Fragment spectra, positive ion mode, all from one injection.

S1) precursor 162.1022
strong (>30%): 162.102 [C9H12N3+ (precursor)]
medium (5-30%): 122.071 [C6H8N3+]
weak (<5%): 51.020 120.056 [C6H6N3+] 122.083 [C7H10N2+•] 123.079 [C6H9N3+•] 141.972
C9H12N3+; most likely C9H11N3 as [M+H]+. No structure assigned. Eluted at 8.9 min.

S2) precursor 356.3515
strong (>30%): 338.341 [C22H44NO+]
medium (5-30%): 57.070 [C4H9+] 69.070 [C5H9+] 71.086 [C5H11+] 81.070 [C6H9+] 83.086 [C6H11+] 90.977 95.085 [C7H11+] 97.101 [C7H13+] 111.117 [C8H15+] 121.101 [C9H13+] 303.304 [C22H39+] 321.314 [C22H41O+] 339.347
The ion is C22H46NO2+. Eluted at 8.9 min.

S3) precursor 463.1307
strong (>30%): 223.063 225.043 299.061 [C16H13NO3S+•]
medium (5-30%): 91.057 [C4H11S+] 167.055 227.022 283.030 285.009 297.082 [C20H10FN2+] 300.061 355.069 [C19H10F3N2O2+]
weak (<5%): 73.047 224.065 359.027
The ion is C23H22F3N2O3S+. Eluted at 8.9 min.

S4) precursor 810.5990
strong (>30%): 184.073 [C5H15NO4P+]
medium (5-30%): 86.096 [C5H12N+] 146.982
weak (<5%): 60.081 125.000 [C2H6O4P+] 185.077 626.519
C46H85NO8P+; most likely C46H84NO8P as [M+H]+. No structure assigned. Eluted at 9.0 min.

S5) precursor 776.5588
strong (>30%): 184.073 [C5H15NO4P+]
medium (5-30%): 67.055 [C5H7+] 81.070 [C6H9+] 86.097 [C5H12N+] 95.086 [C7H11+] 105.070 [C8H9+] 185.078 385.274 [C25H37O3+]
weak (<5%): 65.965 93.070 109.101 294.313 392.294 482.996
The ion is C45H79NO7P+. Eluted at 9.0 min.

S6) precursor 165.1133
strong (>30%): 83.060 [C4H7N2+] 124.087 [C6H10N3+] 148.087 [C8H10N3+] 165.113 [C8H13N4+ (precursor)]
medium (5-30%): 59.061 [C2H7N2+] 107.060 [C6H7N2+] 123.092 [C7H11N2+] 125.071 125.082 [C5H9N4+] 149.082 [C7H9N4+]
weak (<5%): 66.034 147.091 149.071
The ion is C8H13N4+. Eluted at 9.0 min.

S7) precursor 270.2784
strong (>30%): 158.154 [C9H20NO+] 270.279 [C17H36NO+ (precursor)]
medium (5-30%): 57.070 [C4H9+] 71.086 [C5H11+]
C17H36NO+; most likely C17H35NO as [M+H]+. No structure assigned. Eluted at 9.1 min.
Possible structures for C17H35NO [M+H]+ (probability): 0.28 N,N-bis(2-ethylhexyl)formamide, CCCCC(CC)CN(C=O)CC(CC)CCCC | 0.06 N,N-dioctylformamide, CCCCCCCCN(C=O)CCCCCCCC | 0.04 N-octylnonanamide, CCCCCCCCNC(=O)CCCCCCCC | 0.62 other

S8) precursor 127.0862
strong (>30%): 59.061 [C2H7N2+] 85.076 [C4H9N2+] 127.086 [C6H11N2O+ (precursor)]
medium (5-30%): 58.066 [C3H8N+] 60.045 [C2H6NO+] 68.050 [C4H6N+] 69.034 [C4H5O+] 82.065 [C5H8N+] 84.960 85.039 [C3H5N2O+] 86.060 [C4H8NO+] 99.092 [C5H11N2+] 100.075 [C5H10NO+] 109.076 [C6H9N2+]
The ion is C6H11N2O+. Eluted at 9.1 min.

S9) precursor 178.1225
strong (>30%): 119.049 [C8H7O+] 178.122 [C11H16NO+ (precursor)]
medium (5-30%): 58.066 [C3H8N+] 88.022 91.054 [C7H7+] 136.087 [C9H12O+•]
weak (<5%): 134.138 137.082 160.087 161.070
The ion is C11H16NO+. Eluted at 9.1 min.
Possible structures for C11H16NO [M]+ (probability): 0.40 trimethyl(phenacyl)azanium, C[N+](C)(C)CC(=O)c1ccccc1 | 0.14 (2-formylphenyl)methyl-trimethylazanium, C[N+](C)(C)Cc1ccccc1C=O | 0.10 (3-formylphenyl)methyl-trimethylazanium, C[N+](C)(C)Cc1cccc(C=O)c1 | 0.03 (4-formylphenyl)methyl-trimethylazanium, C[N+](C)(C)Cc1ccc(C=O)cc1 | 0.33 other

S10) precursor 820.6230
strong (>30%): 184.073 [C5H15NO4P+]
medium (5-30%): 86.096 [C5H12N+] 124.999 [C2H6O4P+] 146.982
weak (<5%): 185.077
C48H87NO7P+; most likely C48H86NO7P as [M+H]+. No structure assigned. Likely class: Glycerophospholipids. Eluted at 9.1 min.

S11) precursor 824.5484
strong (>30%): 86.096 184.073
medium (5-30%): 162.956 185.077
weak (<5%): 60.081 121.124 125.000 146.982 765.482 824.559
Not annotated. Eluted at 9.2 min.

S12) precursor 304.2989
strong (>30%): 304.299 [C21H38N+ (precursor)]
medium (5-30%): 80.050 [C5H6N+] 90.976
weak (<5%): 112.974 162.914
The ion is C21H38N+. Likely class: Pyridines and derivatives. Eluted at 9.3 min.

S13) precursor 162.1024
strong (>30%): 162.102 [C9H12N3+ (precursor)]
medium (5-30%): 122.071 [C6H8N3+]
weak (<5%): 64.079 121.077 [C7H9N2+] 134.071 [C7H8N3+] 136.087 [C7H10N3+]
The ion is C9H12N3+. Eluted at 9.4 min.

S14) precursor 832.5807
strong (>30%): 86.096 [C5H12N+] 146.982 [C2H5NaO4P+] 184.073 649.521 [C43H69O4+]
medium (5-30%): 57.070 [C4H9+] 68.054 227.200 [C14H27O2+] 468.783 773.510 [C43H75NaO8P+] 832.580 [C46H84NNaO8P+ (precursor)]
C46H84NNaO8P+; most likely C46H84NO8P as [M+Na]+. No structure assigned. Eluted at 9.5 min.

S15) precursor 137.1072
strong (>30%): 137.107 [C8H13N2+ (precursor)]
medium (5-30%): 95.060 [C5H7N2+] 109.076 [C6H9N2+]
weak (<5%): 56.050 [C3H6N+] 69.045 [C3H5N2+] 74.098 76.086 77.908 96.055 97.076 [C5H9N2+] 107.015 115.070 119.060 121.075 [C7H9N2+]
C8H13N2+; most likely C8H12N2 as [M+H]+. No structure assigned. Eluted at 9.6 min.
Possible structures for C8H12N2 [M+H]+ (probability): 0.22 2-ethyl-3,5-dimethylpyrazine, CCc1ncc(C)nc1C | 0.12 2-Methyl-3-propylpyrazine, CCCc1nccnc1C | 0.04 2-Methyl-5-propylpyrazine, CCCc1cnc(C)cn1 | 0.62 other

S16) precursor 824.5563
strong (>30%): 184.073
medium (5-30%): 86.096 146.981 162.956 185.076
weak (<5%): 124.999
Unassigned. Eluted at 9.8 min.

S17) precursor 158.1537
strong (>30%): 102.091 [C5H12NO+] 158.154 [C9H20NO+ (precursor)]
medium (5-30%): 57.070 [C4H9+]
weak (<5%): 59.061 90.977 112.112 112.968 116.107 117.959
C9H20NO+; most likely C9H19NO as [M+H]+. No structure assigned. Eluted at 10.0 min.

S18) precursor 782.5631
strong (>30%): 86.096 [C5H12N+] 146.982 [C2H5NaO4P+] 184.073
medium (5-30%): 71.073 83.085 [C6H11+] 109.101 [C8H13+] 577.519 [C37H69O4+] 599.488 723.485 782.567 [C42H82NNaO8P+ (precursor)]
weak (<5%): 69.070 598.552 [C38H73NNaO2+] 600.507 722.547
The ion is C42H82NNaO8P+. Eluted at 10.1 min.

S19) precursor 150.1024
strong (>30%): 109.076 [C6H9N2+] 150.102 [C8H12N3+ (precursor)]
medium (5-30%): 68.050 [C4H6N+] 69.045 [C3H5N2+] 83.060 [C4H7N2+] 110.084 133.076 [C8H9N2+] 134.071 [C7H8N3+]
weak (<5%): 87.004 104.040 108.055 [C5H6N3+] 110.060 113.963 123.091 [C7H11N2+]
The ion is C8H12N3+. Eluted at 10.2 min.

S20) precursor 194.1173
strong (>30%): 135.044 [C8H7O2+] 194.117 [C11H16NO2+ (precursor)]
medium (5-30%): 58.066 [C3H8N+] 89.060
weak (<5%): 51.007 53.929 135.092 152.082 152.118 177.069
The ion is C11H16NO2+. Eluted at 10.2 min.
Possible structures for C11H16NO2 [M]+ (probability): 0.34 (4-carboxyphenyl)methyl-trimethylazanium, C[N+](C)(C)Cc1ccc(C(=O)O)cc1 | 0.66 other

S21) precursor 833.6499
strong (>30%): 86.096 [C5H12N+] 146.982 [C2H5NaO4P+] 184.073 650.588 [C44H76NO2+]
medium (5-30%): 67.054 [C5H7+] 95.085 [C7H11+] 649.519 651.526 774.581 775.570 [C43H81N2NaO6P+] 833.654 [C47H91N2NaO6P+ (precursor)]
weak (<5%): 85.101 [C6H13+] 148.980 447.852
C47H91N2NaO6P+; most likely C47H91N2O6P as [M+Na]+. No structure assigned. Likely class: Sphingolipids. Eluted at 10.2 min.

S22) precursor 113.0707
strong (>30%): 83.060 [C4H7N2+] 113.071 [C5H9N2O+ (precursor)]
medium (5-30%): 72.081 85.876
weak (<5%): 64.950 72.959 84.982
C5H9N2O+; most likely C5H8N2O as [M+H]+. No structure assigned. Eluted at 11.7 min.

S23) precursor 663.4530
strong (>30%): 383.140 [C22H24O4P+] 439.203 [C26H32O4P+] 495.265 [C30H40O4P+] 551.329 [C34H48O4P+]
medium (5-30%): 57.070 327.075 440.204 496.272 552.331 607.394
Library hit: Tris(2,4-di-tert-butylphenyl)phosphate; C42H63O4P; [M+H]+; CC(C)(C)c1ccc(OP(=O)(Oc2ccc(C(C)(C)C)cc2C(C)(C)C)Oc2ccc(C(C)(C)C)cc2C(C)(C)C)c(C(C)(C)C)c1. Eluted at 11.8 min.

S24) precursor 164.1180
strong (>30%): 164.118 [C9H14N3+ (precursor)]
medium (5-30%): 83.060 [C4H7N2+] 123.092 [C7H11N2+] 147.092 [C9H11N2+] 148.087 [C8H10N3+]
weak (<5%): 54.975 61.902 124.075 124.087 [C6H10N3+]
The ion is C9H14N3+. Eluted at 12.7 min.

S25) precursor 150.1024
strong (>30%): 150.102 [C8H12N3+ (precursor)]
medium (5-30%): 109.076 [C6H9N2+] 110.084 133.076 [C8H9N2+]
weak (<5%): 68.050 [C4H6N+] 110.060
The ion is C8H12N3+. Eluted at 12.7 min.

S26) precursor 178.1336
strong (>30%): 178.134 [C10H16N3+ (precursor)]
medium (5-30%): 119.049 136.087 [C7H10N3+] 137.107 [C8H13N2+] 161.108 [C10H13N2+]
weak (<5%): 79.953
The ion is C10H16N3+. Eluted at 12.7 min.

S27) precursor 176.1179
strong (>30%): 176.118 [C10H14N3+ (precursor)]
medium (5-30%): 135.092 [C8H11N2+]
weak (<5%): 61.918 80.036 [C4H4N2+•] 111.105 136.087 [C7H10N3+] 136.099 [C8H12N2+•] 137.095 [C7H11N3+•]
The ion is C10H14N3+. Eluted at 12.7 min.

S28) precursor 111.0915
strong (>30%): 111.092 [C6H11N2+ (precursor)]
medium (5-30%): 69.045 [C3H5N2+] 70.065 [C4H8N+] 97.010
weak (<5%): 66.008 78.989 88.004 94.065 [C6H8N+] 95.060 [C5H7N2+] 98.132
The ion is C6H11N2+. Eluted at 12.7 min.

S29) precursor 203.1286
strong (>30%): 203.129 [C11H15N4+ (precursor)]
medium (5-30%): 121.076 [C7H9N2+] 162.103 [C9H12N3+] 163.086 186.103 [C11H12N3+] 187.098 [C10H11N4+]
weak (<5%): 110.070 [C5H8N3+] 133.141 136.949
The ion is C11H15N4+. Eluted at 12.7 min.

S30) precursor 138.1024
strong (>30%): 138.102 [C7H12N3+ (precursor)]
medium (5-30%): 97.076 [C5H9N2+]
weak (<5%): 56.050 [C3H6N+] 80.049 [C5H6N+] 83.060 [C4H7N2+] 96.081 [C6H10N+] 98.060 98.096 [C6H12N+] 121.076 [C7H9N2+]
The ion is C7H12N3+. Eluted at 12.7 min.

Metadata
Organism or sample type: Homo sapiens
MS platform: Q Exactive
Preparation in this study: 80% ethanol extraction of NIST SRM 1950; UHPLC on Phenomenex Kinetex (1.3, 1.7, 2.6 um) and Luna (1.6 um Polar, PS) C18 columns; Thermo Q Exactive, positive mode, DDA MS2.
Run details: material: serum (NIST SRM 1950); dose: dilution factor 125; method: Luna 1.6 um C18 PS; extract: 80% ethanol
Title: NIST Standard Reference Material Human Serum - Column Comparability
